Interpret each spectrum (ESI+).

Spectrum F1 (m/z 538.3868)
536.2767 / 18; 535.2723 / 11; 399.3600 / 12; 398.3700 / 36; 397.3674 / 100 "C25H49O3+"; 367.3809 / 11; 366.3769 / 18; 356.0599 / 7; 314.2079 / 8 "C13H33NO5P+"; 285.9868 / 8; 283.2638 / 7; 226.2543 / 8; 216.0630 / 11 "C5H15NO6P+"; 210.9378 / 8; 185.0464 / 8; 173.0218 / 14; 155.0103 / 13 "C3H8O5P+"; 154.9898 / 10; 147.1169 / 8 "C11H15+"; 140.0590 / 10; 138.0816 / 7; 124.9899 / 8; 121.1066 / 10; 115.0503 / 7; 109.1036 / 12; 104.1097 / 15; 98.9869 / 22; 81.0725 / 11
ID: [M+H]+ of LPE 22:0, C27H56NO7P (rule-based lipid annotation). Elutes at 361 s.

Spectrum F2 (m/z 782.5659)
782.5635 / 40 "C42H82NNaO8P+ (precursor)"; 725.5026 / 5 "C39H75NaO8P+"; 724.4959 / 19; 723.4935 / 39 "C39H73NaO8P+"; 601.5095 / 7; 600.5036 / 28 "C33H72NNaO4P+"; 599.4985 / 52; 579.5182 / 4; 578.5245 / 11; 577.5194 / 44; 504.3520 / 3; 468.2541 / 3; 467.2503 / 7 "C23H41NaO6P+"; 445.2799 / 2; 441.2359 / 3; 239.2375 / 6; 184.0728 / 28; 166.1617 / 2; 164.9918 / 13 "C2H7NaO5P+"; 149.1297 / 2; 147.9836 / 3; 146.9814 / 100 "C2H5NaO4P+"; 137.1302 / 4; 124.9973 / 2; 121.0912 / 3; 97.0983 / 3; 95.0829 / 4; 86.0963 / 7 "C5H12N+"
ID: Ion C42H82NNaO8P+, likely [M+Na]+ of C42H82NO8P; structure open. Class: Glycerophospholipids. Confidence 0.95. Elutes at 338 s.

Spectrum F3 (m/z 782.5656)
782.5634 / 34 "C42H82NNaO8P+ (precursor)"; 725.4935 / 7; 724.4963 / 12; 724.3718 / 6; 723.4902 / 35 "C39H73NaO8P+"; 602.5656 / 4; 600.5058 / 17 "C33H72NNaO4P+"; 599.4979 / 45; 578.5200 / 16; 577.5178 / 24 "C37H69O4+"; 485.3633 / 6; 484.3447 / 5; 483.3416 / 4; 478.3261 / 7; 441.2353 / 4 "C21H39NaO6P+"; 416.2213 / 4; 373.2143 / 4; 265.2505 / 4 "C18H33O+"; 239.2365 / 4 "C16H31O+"; 185.0733 / 4; 184.0722 / 55; 164.9937 / 11; 146.9813 / 100 "C2H5NaO4P+"; 135.1149 / 6; 124.9983 / 6; 109.1002 / 4 "C8H13+"; 95.0841 / 5; 86.0947 / 7
ID: Ion C42H82NNaO8P+, likely [M+Na]+ of C42H82NO8P; structure open. Class: Glycerophospholipids. Confidence 0.94. Elutes at 332 s.

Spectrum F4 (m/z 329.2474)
329.2438 / 28 "C22H33O2+ (precursor)"; 215.1795 / 27 "C16H23+"; 199.1474 / 28; 197.1324 / 29; 187.1476 / 52 "C14H19+"; 185.1324 / 28 "C14H17+"; 175.1483 / 35 "C13H19+"; 173.1325 / 46 "C13H17+"; 171.1161 / 45 "C13H15+"; 161.1317 / 23 "C12H17+"; 159.1168 / 71 "C12H15+"; 157.1022 / 47; 155.0849 / 25; 147.1162 / 80 "C11H15+"; 145.0998 / 100 "C11H13+"; 143.0845 / 49 "C11H11+"; 135.1151 / 26; 134.1036 / 23; 133.1011 / 49 "C10H13+"; 131.0847 / 83 "C10H11+"; 129.0697 / 24 "C10H9+"; 121.1010 / 27 "C9H13+"; 119.0845 / 79 "C9H11+"; 117.0697 / 95 "C9H9+"; 107.0857 / 52 "C8H11+"; 105.0696 / 79 "C8H9+"; 95.0842 / 33 "C7H11+"; 91.0537 / 49 "C7H7+"
ID: Level 3: C22H32O2 | [M+H]+ | FA 22:6 or isomer. Compound class: fatty acid. Elutes at 323 s.

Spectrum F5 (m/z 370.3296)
329.1761 / 5; 311.2845 / 4; 282.1772 / 6; 196.1301 / 5; 160.1161 / 7; 144.1298 / 5; 133.1026 / 4; 132.1010 / 100 "C6H14NO2+"; 129.0448 / 5; 123.1166 / 4 "C9H15+"; 121.1000 / 7; 119.0857 / 5; 115.0631 / 5; 101.0600 / 10; 95.0845 / 18 "C7H11+"; 87.1026 / 6; 86.0961 / 47 "C5H12N+"; 69.0709 / 7; 53.0266 / 6
ID: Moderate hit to Leu-C16:0, C(CCCCCCCCCC)CCCCC(=O)NC(CC(C)C)C(=O)O; C22H43NO3 as [M+H]+. The formula is firmer than the structure. The spectrum does not place double bonds or branches. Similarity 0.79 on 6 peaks. Elutes at 358 s.

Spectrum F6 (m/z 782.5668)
782.5659 / 45 "C42H82NNaO8P+ (precursor)"; 725.5016 / 5; 724.4949 / 14; 723.4916 / 35 "C39H73NaO8P+"; 601.5071 / 6; 600.5034 / 19; 599.5013 / 48; 579.5262 / 3; 578.5227 / 11; 577.5181 / 29 "C37H69O4+"; 526.3270 / 2; 467.2531 / 5 "C23H41NaO6P+"; 441.2317 / 2; 265.2514 / 3; 239.2360 / 4; 184.0729 / 21; 164.9913 / 8 "C2H7NaO5P+"; 147.9850 / 5; 146.9816 / 100 "C2H5NaO4P+"; 123.1150 / 2; 109.1015 / 2; 86.0959 / 4 "C5H12N+"
ID: Ion C42H82NNaO8P+, likely [M+Na]+ of C42H82NO8P; structure open. Class: Glycerophospholipids. Confidence 0.96. Elutes at 373 s.

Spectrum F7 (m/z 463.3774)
428.3569 / 4; 427.3553 / 13 "C29H47O2+"; 273.1850 / 3; 245.1540 / 4; 233.1519 / 4; 231.1357 / 9; 219.1379 / 7 "C14H19O2+"; 217.1219 / 5 "C14H17O2+"; 206.1267 / 5; 205.1220 / 25 "C13H17O2+"; 204.1099 / 5; 203.1409 / 5; 203.1066 / 16 "C13H15O2+"; 201.1283 / 6; 199.1118 / 4; 191.1057 / 15 "C12H15O2+"; 189.1270 / 4; 189.0911 / 8 "C12H13O2+"; 177.0912 / 22 "C11H13O2+"; 175.1121 / 8; 166.0948 / 9; 165.0904 / 100 "C10H13O2+"; 163.1111 / 11 "C11H15O+"; 149.0958 / 16 "C10H13O+"; 139.0742 / 4 "C8H11O2+"; 137.0970 / 5; 121.1018 / 3; 111.1151 / 3
ID: Ion C29H51O4+, likely [M+H]+ of C29H50O4; structure open. Class: Prenol lipids. Confidence 0.97. Elutes at 352 s.
Candidates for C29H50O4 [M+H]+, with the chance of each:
  Cc1c(C)c2c(c(C)c1O)CCC(C)(CCCC(C)CCCC(C)(O)CCCC(C)(C)O)O2, p=22%
  Cc1c(C)c2c(c(C)c1O)CCC(C)(CCCC(C)CC(O)CC(C)CCCC(C)(C)O)O2, p=5%
  CC1=C(C)C(=O)C(CCC(C)(O)CCCC(C)CCCC(C)CCCC(C)CO)=C(C)C1=O, p=4%
  none of these, p=69%

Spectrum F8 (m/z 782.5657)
782.5656 / 54 "C42H82NNaO8P+ (precursor)"; 726.5091 / 2; 725.5052 / 8 "C39H75NaO8P+"; 724.4944 / 19; 723.4924 / 38 "C39H73NaO8P+"; 601.5080 / 7; 600.5022 / 17; 599.4995 / 45; 579.5273 / 4; 578.5228 / 11; 577.5184 / 25 "C37H69O4+"; 526.3273 / 2; 467.2481 / 4; 441.2419 / 2; 265.2501 / 4; 184.0729 / 24; 164.9916 / 9 "C2H7NaO5P+"; 146.9816 / 100 "C2H5NaO4P+"; 109.1004 / 2; 86.0963 / 3
ID: Ion C42H82NNaO8P+, likely [M+Na]+ of C42H82NO8P; structure open. Class: Glycerophospholipids. Confidence 0.96. Elutes at 370 s.

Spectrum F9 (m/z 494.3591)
494.3633 / 18 "C25H53NO6P+ (precursor)"; 492.3824 / 6; 477.3470 / 5; 476.3469 / 6 "C25H51NO5P+"; 420.3256 / 10; 404.1866 / 5; 373.2276 / 4; 341.3605 / 7; 340.3605 / 25; 324.3575 / 6; 323.3466 / 27; 322.3455 / 100 "C22H44N+"; 258.1103 / 5; 255.2071 / 4; 239.1421 / 5 "C17H19O+"; 210.1057 / 4; 197.0627 / 4; 192.1044 / 4; 184.0733 / 27 "C5H15NO4P+"; 166.1233 / 5; 155.0091 / 7 "C3H8O5P+"; 143.0299 / 4; 133.0834 / 20; 110.0897 / 5; 104.1070 / 17 "C5H14NO+"; 98.9832 / 7 "H4O4P+"; 95.0872 / 4; 84.0776 / 5
ID: Ion C25H53NO6P+, likely [M+H]+ of C25H52NO6P; structure open. Class: Glycerophospholipids. Confidence 0.94. Elutes at 324 s.

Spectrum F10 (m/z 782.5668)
782.5648 / 45 "C42H82NNaO8P+ (precursor)"; 725.4982 / 6; 724.4959 / 15; 723.4927 / 37 "C39H73NaO8P+"; 601.5056 / 5; 600.5034 / 22; 599.5017 / 47 "C39H67O4+"; 579.5266 / 3; 578.5211 / 10; 577.5177 / 28 "C37H69O4+"; 577.4338 / 2; 467.2555 / 4; 442.2380 / 2; 441.2339 / 2; 266.2527 / 3; 265.2542 / 4; 239.2348 / 6 "C16H31O+"; 184.0735 / 24; 164.9921 / 8 "C2H7NaO5P+"; 147.9840 / 2; 146.9817 / 100 "C2H5NaO4P+"; 123.1145 / 2; 111.1179 / 2; 97.1006 / 3; 95.0845 / 2; 86.0961 / 5 "C5H12N+"
ID: Ion C42H82NNaO8P+, likely [M+Na]+ of C42H82NO8P; structure open. Class: Glycerophospholipids. Confidence 0.95. Elutes at 337 s.

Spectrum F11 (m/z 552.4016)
552.4023 / 12 "C28H59NO7P+ (precursor)"; 534.3899 / 4; 369.3347 / 3; 258.1079 / 4 "C8H21NO6P+"; 185.0752 / 8; 184.0730 / 100 "C5H15NO4P+"; 124.9993 / 9 "C2H6O4P+"; 104.1065 / 21 "C5H14NO+"; 86.0949 / 2
ID: LPC 20:0, C28H58NO7P, [M+H]+; lysophosphatidylcholine by its class-specific fragments. Elutes at 315 s.

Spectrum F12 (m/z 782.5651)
782.5658 / 36 "C42H82NNaO8P+ (precursor)"; 725.4991 / 3; 724.4915 / 17; 723.4901 / 40 "C39H73NaO8P+"; 601.5023 / 4; 600.4984 / 16; 599.5000 / 48; 579.5281 / 5; 578.5243 / 12; 577.5179 / 32 "C37H69O4+"; 478.3318 / 3; 467.2514 / 8 "C23H41NaO6P+"; 441.2368 / 4; 394.3028 / 2; 373.2075 / 6; 357.2764 / 5; 355.2616 / 3; 265.2527 / 5 "C18H33O+"; 239.2342 / 4; 215.1814 / 2; 184.0726 / 33; 180.0992 / 3; 164.9934 / 10; 147.9849 / 3; 146.9816 / 100 "C2H5NaO4P+"; 109.1002 / 4; 95.0839 / 5; 86.0975 / 5
ID: Ion C42H82NNaO8P+, likely [M+Na]+ of C42H82NO8P; structure open. Class: Glycerophospholipids. Confidence 0.95. Elutes at 322 s.

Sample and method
Species: Mus musculus
Mass spectrometer: impact
Genotype: ApoE knockout
Material: feces
Title: ApoE-Knockout Mice Hypoxia Antibiotics
Keywords: Fecal, Mouse, Hypoxia
Accession: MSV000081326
